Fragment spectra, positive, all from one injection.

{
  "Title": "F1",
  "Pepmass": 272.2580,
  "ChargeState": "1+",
  "data": [[100.076, 14, "C5H10NO+ (loss of C11H24O)"], [104.071, 17, "C4H10NO2+ (loss of C12H24)"], [254.247, 100, "C16H32NO+ (loss of H2O)"], [255.251, 17], [272.258, 98, "C16H34NO2+ (precursor)"]]
}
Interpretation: Likely formula C16H33NO2 ([M+H]+, ion C16H34NO2+). Retention time: 5.0 min.
Structure candidates for C16H33NO2 [M+H]+, most likely first: CCCCCCCCCCCCN1CCOC(O)C1 (in silico) 0.11; something else 0.89

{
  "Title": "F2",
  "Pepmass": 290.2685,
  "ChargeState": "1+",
  "data": [[102.056, 8, "C4H8NO2+ (loss of C12H28O)"], [116.070, 24, "C5H10NO2+ (loss of C11H26O)"], [117.073, 8], [137.007, 5], [171.014, 9], [210.220, 5], [228.228, 5], [242.248, 100, "C15H32NO+ (loss of CH4O2)"], [243.254, 13], [270.238, 5], [288.252, 13], [290.268, 33, "C16H36NO3+ (precursor)"]]
}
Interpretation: Ion formula C16H36NO3+; adduct and structure open. Retention time: 5.0 min.

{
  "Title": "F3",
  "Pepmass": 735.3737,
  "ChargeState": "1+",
  "data": [[135.080, 37, "C9H11O+"], [136.081, 4], [173.096, 11, "C12H13O+"], [209.117, 100, "C12H17O3+"], [210.120, 14], [567.293, 5, "C33H43O8+ (loss of C9H12O3)"]]
}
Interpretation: Likely formula C42H54O11 ([M+H]+, ion C42H55O11+). Likely class: Benzene and substituted derivatives. Retention time: 5.1 min.
Structure candidates for C42H54O11 [M+H]+, most likely first: CC(C)(c1ccc(OCC(O)CO)cc1)c1ccc(OCC(O)COCC(O)COc2ccc(C(C)(C)c3ccc(OCC(O)CO)cc3)cc2)cc1 (in silico) 0.20; CC(C)(c1ccc(OCC(O)CO)cc1)c1ccc(OCC(O)COC(CO)COc2ccc(C(C)(C)c3ccc(OCC(O)CO)cc3)cc2)cc1 0.12; something else 0.68

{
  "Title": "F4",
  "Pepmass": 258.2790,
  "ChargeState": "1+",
  "data": [[109.104, 2], [117.062, 1], [121.098, 1], [133.088, 1], [134.044, 1], [141.068, 2], [149.041, 1], [159.078, 2], [166.923, 1], [167.077, 4], [169.033, 1], [169.060, 2], [181.102, 1], [182.099, 1], [183.074, 1], [193.099, 1], [196.063, 1], [199.112, 1], [203.068, 1], [211.208, 1], [213.168, 1], [215.079, 1], [216.908, 1], [240.269, 21, "C16H34N+ (loss of H2O)"], [241.271, 3], [242.277, 1], [258.278, 100, "C16H36NO+ (precursor)"]]
}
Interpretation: Ion formula C16H36NO+; adduct and structure open. Retention time: 5.6 min.

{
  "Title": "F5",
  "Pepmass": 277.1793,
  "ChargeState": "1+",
  "data": [[119.049, 7, "C8H7O+ (loss of C9H18O2)"], [147.044, 100, "C9H7O2+ (loss of C8H18O)"], [148.045, 9], [165.055, 25, "C9H9O3+ (loss of C8H16)"], [179.109, 5], [196.061, 9], [203.107, 11, "C13H15O2+ (loss of C4H10O)"], [235.168, 9, "C15H23O2+ (loss of C2H2O)"]]
}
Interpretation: Likely formula C17H24O3 ([M+H]+, ion C17H25O3+). Likely class: Cinnamic acids and derivatives. Retention time: 5.7 min.
Structure candidates for C17H24O3 [M+H]+, most likely first: 3,5-Di-tert-butyl-4-hydroxycinnamic acid, (E)-, CC(C)(C)c1cc(C=CC(=O)O)cc(C(C)(C)C)c1O 0.48; butyl 3-(4-butoxyphenyl)prop-2-enoate, CCCCOC(=O)C=Cc1ccc(OCCCC)cc1 0.06; something else 0.46

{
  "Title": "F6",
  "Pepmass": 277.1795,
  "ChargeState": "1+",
  "data": [[119.048, 11], [147.044, 100, "C9H7O2+ (loss of C8H18O)"], [148.047, 9], [165.055, 11, "C9H9O3+ (loss of C8H16)"], [203.107, 15, "C13H15O2+ (loss of C4H10O)"], [235.169, 6, "C15H23O2+ (loss of C2H2O)"]]
}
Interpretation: Likely formula C17H24O3 ([M+H]+, ion C17H25O3+). Likely class: Cinnamic acids and derivatives. Retention time: 5.7 min.
Structure candidates for C17H24O3 [M+H]+, most likely first: 3,5-Di-tert-butyl-4-hydroxycinnamic acid, (E)-, CC(C)(C)c1cc(C=CC(=O)O)cc(C(C)(C)C)c1O 0.48; butyl 3-(4-butoxyphenyl)prop-2-enoate, CCCCOC(=O)C=Cc1ccc(OCCCC)cc1 0.06; something else 0.46

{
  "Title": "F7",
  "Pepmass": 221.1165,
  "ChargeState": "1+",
  "data": [[105.066, 8], [106.068, 6], [107.049, 6, "C7H7O+ (loss of C6H10O2)"], [115.054, 4, "C9H7+ (loss of C4H10O3)"], [119.051, 14], [131.084, 8], [133.061, 5], [138.032, 4], [140.054, 4], [140.978, 4], [147.043, 100, "C9H7O2+ (loss of C4H10O)"], [147.123, 4], [148.048, 18], [151.020, 5], [160.095, 5], [165.054, 7, "C9H9O3+ (loss of C4H8)"], [172.088, 5], [183.048, 4], [188.087, 9], [189.042, 4], [191.000, 8], [194.089, 4], [203.104, 12], [204.175, 6], [207.032, 34], [209.012, 18], [212.085, 5]]
}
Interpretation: Ion formula C13H17O3+; adduct and structure open. Retention time: 5.8 min.

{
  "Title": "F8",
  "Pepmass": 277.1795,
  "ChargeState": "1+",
  "data": [[119.050, 11, "C8H7O+ (loss of C9H18O2)"], [147.044, 100, "C9H7O2+ (loss of C8H18O)"], [148.047, 11], [165.055, 15, "C9H9O3+ (loss of C8H16)"], [203.106, 20, "C13H15O2+ (loss of C4H10O)"], [235.169, 5, "C15H23O2+ (loss of C2H2O)"]]
}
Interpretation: Ion formula C17H25O3+; adduct and structure open. Likely class: Cinnamic acids and derivatives. Retention time: 5.8 min.

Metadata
Mass spectrometer: maXis
Study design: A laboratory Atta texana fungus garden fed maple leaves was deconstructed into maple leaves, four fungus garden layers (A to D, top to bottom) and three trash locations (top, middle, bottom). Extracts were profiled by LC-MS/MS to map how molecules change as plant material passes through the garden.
Run type: blank
Method: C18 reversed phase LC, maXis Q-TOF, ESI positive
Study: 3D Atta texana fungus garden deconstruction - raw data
